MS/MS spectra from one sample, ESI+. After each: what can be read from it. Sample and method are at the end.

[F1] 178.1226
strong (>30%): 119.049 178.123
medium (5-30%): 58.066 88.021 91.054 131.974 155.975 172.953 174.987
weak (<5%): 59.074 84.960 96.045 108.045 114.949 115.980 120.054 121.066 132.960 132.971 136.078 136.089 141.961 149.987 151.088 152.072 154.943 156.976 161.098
Composition C11H16NO+; not identified further. Class: Benzene and substituted derivatives. tR 16 s.
Ranked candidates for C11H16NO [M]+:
0.28 (2-formylphenyl)methyl-trimethylazanium, C[N+](C)(C)Cc1ccccc1C=O
0.22 (3-formylphenyl)methyl-trimethylazanium, C[N+](C)(C)Cc1cccc(C=O)c1
0.10 trimethyl(phenacyl)azanium, C[N+](C)(C)CC(=O)c1ccccc1
0.40 something else
Peak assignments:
m/z 58.066 C3H8N+
m/z 91.054 C7H7+ loss of C4H9NO
m/z 119.049 C8H7O+ loss of C3H9N
m/z 178.123 C11H16NO+ precursor

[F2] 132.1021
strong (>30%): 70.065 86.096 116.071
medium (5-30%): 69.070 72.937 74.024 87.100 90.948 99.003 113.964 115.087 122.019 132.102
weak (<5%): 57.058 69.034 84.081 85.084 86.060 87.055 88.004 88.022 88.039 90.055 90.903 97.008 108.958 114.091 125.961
Composition C6H14NO2+; not identified further. Class: Carboxylic acids and derivatives. Possibly formed in the source. tR 16 s.
Peak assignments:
m/z 69.070 C5H9+ loss of CH5NO2
m/z 70.065 C4H8N+ loss of C2H6O2
m/z 74.024 C2H4NO2+ loss of C4H10
m/z 86.096 C5H12N+ loss of CH2O2
m/z 88.039 C3H6NO2+ loss of C3H8
m/z 116.071 C5H10NO2+ loss of CH4
m/z 132.102 C6H14NO2+ precursor

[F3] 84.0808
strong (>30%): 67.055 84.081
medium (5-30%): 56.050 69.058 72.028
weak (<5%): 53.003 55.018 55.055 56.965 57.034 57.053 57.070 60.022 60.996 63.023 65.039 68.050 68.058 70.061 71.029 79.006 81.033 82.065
Composition C5H10N+; not identified further. Possibly formed in the source. tR 17 s.
Peak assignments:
m/z 56.050 C3H6N+ loss of C2H4
m/z 57.070 C4H9+ loss of HCN
m/z 67.055 C5H7+ loss of NH3
m/z 84.081 C5H10N+ precursor

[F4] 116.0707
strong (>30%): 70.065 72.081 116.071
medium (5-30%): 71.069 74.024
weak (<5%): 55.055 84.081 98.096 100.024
Composition C5H10NO2+; not identified further. Class: Carboxylic acids and derivatives. Possibly formed in the source. tR 17 s.
Peak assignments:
m/z 70.065 C4H8N+ loss of CH2O2
m/z 72.081 C4H10N+ loss of CO2
m/z 74.024 C2H4NO2+ loss of C3H6
m/z 116.071 C5H10NO2+ precursor

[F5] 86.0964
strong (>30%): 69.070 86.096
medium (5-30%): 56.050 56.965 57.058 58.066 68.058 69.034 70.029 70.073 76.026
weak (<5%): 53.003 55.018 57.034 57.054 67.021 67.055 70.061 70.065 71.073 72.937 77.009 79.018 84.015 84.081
Composition C5H12N+; not identified further. tR 18 s.
Ranked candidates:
0.05 1-amino-2-methylbutan-2-ol, CCC(C)(O)CN as [M+H-H2O]+
0.05 2-methylbutan-1-imine, CCC(C)C=N as [M+H]+
0.90 something else
Peak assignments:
m/z 56.050 C3H6N+ loss of C2H6
m/z 58.066 C3H8N+ loss of C2H4
m/z 69.070 C5H9+ loss of NH3
m/z 86.096 C5H12N+ precursor

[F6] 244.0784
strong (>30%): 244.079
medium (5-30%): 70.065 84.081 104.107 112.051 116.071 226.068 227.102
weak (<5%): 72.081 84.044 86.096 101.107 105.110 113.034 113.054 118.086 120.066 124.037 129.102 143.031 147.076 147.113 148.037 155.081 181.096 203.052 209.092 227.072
C8H15NNaO6+; most likely C8H15NO6 as [M+Na]+. No structure assigned. Class: Organooxygen compounds. tR 18 s.
Ranked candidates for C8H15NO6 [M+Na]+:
0.09 C=C(O)NC1C(O)OC(CO)C(O)C1O
0.04 N-Acetyl-D-Mannosamine, CC(=O)NC(C=O)C(O)C(O)C(O)CO
0.87 something else
Peak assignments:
m/z 70.065 C4H8N+
m/z 72.081 C4H10N+
m/z 84.044 C4H6NO+
m/z 84.081 C5H10N+
m/z 86.096 C5H12N+
m/z 104.107 C5H14NO+
m/z 116.071 C5H10NO2+
m/z 120.066 C4H10NO3+
m/z 124.037 C4H7NNaO2+
m/z 143.031 C4H8NaO4+
m/z 226.068 C8H13NNaO5+ loss of H2O
m/z 244.079 C8H15NNaO6+ precursor

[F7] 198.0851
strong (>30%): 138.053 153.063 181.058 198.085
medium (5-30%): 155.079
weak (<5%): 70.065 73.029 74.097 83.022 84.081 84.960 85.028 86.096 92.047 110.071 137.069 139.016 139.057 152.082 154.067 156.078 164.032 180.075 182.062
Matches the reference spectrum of Citrulline. Formula C6H13N3O3, ion [M+Na]+, structure NC(=O)NCCCC(N)C(=O)O. Compound class: Carboxylic acids and derivatives. tR 19 s.
Peak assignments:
m/z 92.047 C4H7NNa+
m/z 137.069 C5H10N2NaO+ loss of CH3NO2
m/z 138.053 C5H9NNaO2+ loss of CH4N2O
m/z 153.063 C5H10N2NaO2+ loss of CH3NO
m/z 155.079 C5H12N2NaO2+ loss of HNCO
m/z 180.075 C6H11N3NaO2+ loss of H2O
m/z 181.058 C6H10N2NaO3+ loss of NH3
m/z 198.085 C6H13N3NaO3+ precursor

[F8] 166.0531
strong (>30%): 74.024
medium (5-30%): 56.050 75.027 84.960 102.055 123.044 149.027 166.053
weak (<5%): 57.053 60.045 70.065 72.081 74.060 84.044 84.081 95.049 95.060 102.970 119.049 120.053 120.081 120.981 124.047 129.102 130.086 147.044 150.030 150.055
C5H11NO3S, seen as [M+H]+. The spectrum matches Methionine sulfoxide, CS(=O)CCC(N)C(=O)O (MSI level 2). Regioisomers cannot be ruled out by MS2. (Organic acids and derivatives > Carboxylic acids and derivatives). tR 19 s.
Peak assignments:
m/z 56.050 C3H6N+
m/z 74.024 C2H4NO2+ loss of C3H8OS
m/z 74.060 C3H8NO+ loss of C2H4O2S
m/z 84.044 C4H6NO+ loss of CH6O2S
m/z 102.055 C4H8NO2+ (piece *CCC(N)C(=O)O)
m/z 149.027 C5H9O3S+ loss of NH3
m/z 166.053 C5H12NO3S+ precursor

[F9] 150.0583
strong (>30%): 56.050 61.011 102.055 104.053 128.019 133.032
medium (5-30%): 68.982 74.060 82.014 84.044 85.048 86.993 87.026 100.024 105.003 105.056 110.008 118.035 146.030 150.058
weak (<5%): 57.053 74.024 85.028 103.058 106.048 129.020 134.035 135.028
[M+H]+ of C5H11NO2S. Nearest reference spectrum Methionine, C(CC(N)C(=O)O)SC; the fit is partial, so an isomer is as likely. Belongs to Carboxylic acids and derivatives. tR 22 s.
Peak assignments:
m/z 56.050 C3H6N+ loss of C2H6O2S
m/z 61.011 C2H5S+ loss of C3H7NO2
m/z 74.024 C2H4NO2+ loss of C3H8S
m/z 74.060 C3H8NO+ loss of C2H4OS
m/z 84.044 C4H6NO+ loss of CH6OS
m/z 85.028 C4H5O2+ loss of CH7NS
m/z 87.026 C4H7S+ loss of CH5NO2
m/z 102.055 C4H8NO2+ loss of CH4S
m/z 104.053 C4H10NS+ loss of CH2O2
m/z 133.032 C5H9O2S+ loss of NH3
m/z 150.058 C5H12NO2S+ precursor

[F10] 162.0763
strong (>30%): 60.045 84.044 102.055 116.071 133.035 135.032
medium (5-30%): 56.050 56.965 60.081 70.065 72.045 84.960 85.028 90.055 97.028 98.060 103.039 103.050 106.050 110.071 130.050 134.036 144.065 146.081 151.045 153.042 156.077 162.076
Composition C6H12NO4+; not identified further. Possibly formed in the source. tR 22 s.
Peak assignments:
m/z 56.050 C3H6N+
m/z 60.045 C2H6NO+
m/z 60.081 C3H10N+
m/z 70.065 C4H8N+ loss of C2H4O4
m/z 72.045 C3H6NO+ loss of C3H6O3
m/z 84.044 C4H6NO+ loss of C2H6O3
m/z 85.028 C4H5O2+ loss of C2H7NO2
m/z 90.055 C3H8NO2+ loss of C3H4O2
m/z 97.028 C5H5O2+ loss of CH7NO2
m/z 98.060 C5H8NO+ loss of CH2O2 + H2O
m/z 102.055 C4H8NO2+ loss of C2H4O2
m/z 103.039 C4H7O3+ loss of C2H5NO
m/z 106.050 C3H8NO3+ loss of C3H4O
m/z 116.071 C5H10NO2+ loss of CH2O2
m/z 130.050 C5H8NO3+ loss of CH4O
m/z 144.065 C6H10NO3+ loss of H2O
m/z 162.076 C6H12NO4+ precursor

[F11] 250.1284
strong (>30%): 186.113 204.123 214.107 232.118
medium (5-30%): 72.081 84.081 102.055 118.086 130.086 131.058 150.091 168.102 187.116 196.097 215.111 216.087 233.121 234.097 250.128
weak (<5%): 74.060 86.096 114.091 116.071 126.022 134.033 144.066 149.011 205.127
C10H20NO6+; most likely C10H19NO6 as [M+H]+. No structure assigned. Class: Carboxylic acids and derivatives. tR 24 s.
Ranked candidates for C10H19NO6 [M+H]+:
0.14 CC(C)C(NCC1(O)OCC(O)C1O)C(=O)O (in silico)
0.13 CC(C)C(NCC(=O)C(O)C(O)CO)C(=O)O
0.04 O=C(O)CCCCNCC1(O)OCC(O)C1O
0.69 something else
Peak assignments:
m/z 72.081 C4H10N+
m/z 84.081 C5H10N+
m/z 86.096 C5H12N+
m/z 102.055 C4H8NO2+
m/z 118.086 C5H12NO2+
m/z 130.086 C6H12NO2+
m/z 144.066 C6H10NO3+
m/z 150.091 C9H12NO+
m/z 168.102 C9H14NO2+ loss of CH6O4
m/z 186.113 C9H16NO3+ loss of CH2O2 + H2O
m/z 196.097 C10H14NO3+ loss of 3 H2O
m/z 204.123 C9H18NO4+ loss of CH2O2
m/z 214.107 C10H16NO4+ loss of 2 H2O
m/z 216.087 C9H14NO5+ loss of CH6O
m/z 232.118 C10H18NO5+ loss of H2O
m/z 234.097 C9H16NO6+ loss of CH4
m/z 250.128 C10H20NO6+ precursor

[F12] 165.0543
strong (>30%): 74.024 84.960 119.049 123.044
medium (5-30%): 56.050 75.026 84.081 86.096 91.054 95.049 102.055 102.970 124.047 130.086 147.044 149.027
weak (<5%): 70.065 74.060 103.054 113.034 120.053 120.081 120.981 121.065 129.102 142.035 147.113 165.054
Composition C9H9O3+; not identified further. Possibly formed in the source. tR 24 s.
Peak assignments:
m/z 91.054 C7H7+ loss of C2H2O3
m/z 95.049 C6H7O+ loss of C3H2O2
m/z 119.049 C8H7O+ loss of CH2O2
m/z 123.044 C7H7O2+ loss of C2H2O
m/z 147.044 C9H7O2+ loss of H2O
m/z 165.054 C9H9O3+ precursor

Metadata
Sample origin: Mus musculus
MS platform: Q-Exactive
Preparation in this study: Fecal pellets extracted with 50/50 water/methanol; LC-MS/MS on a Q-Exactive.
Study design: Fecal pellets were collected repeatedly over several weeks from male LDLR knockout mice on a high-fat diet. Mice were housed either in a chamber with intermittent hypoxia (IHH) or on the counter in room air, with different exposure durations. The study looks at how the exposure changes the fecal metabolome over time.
Latitude and longitude as deposited: 32.84 N, 117.26 W
Medium: high-fat diet
Material: feces
Setting: On counter
Extract: 50/50 water/methanol
Time: collection 9
Treatment: room air control
Dose: 8 weeks
Cage: 4
Genotype: LDLR knockout
Dataset: Mouse Fecal Metabolites
Repository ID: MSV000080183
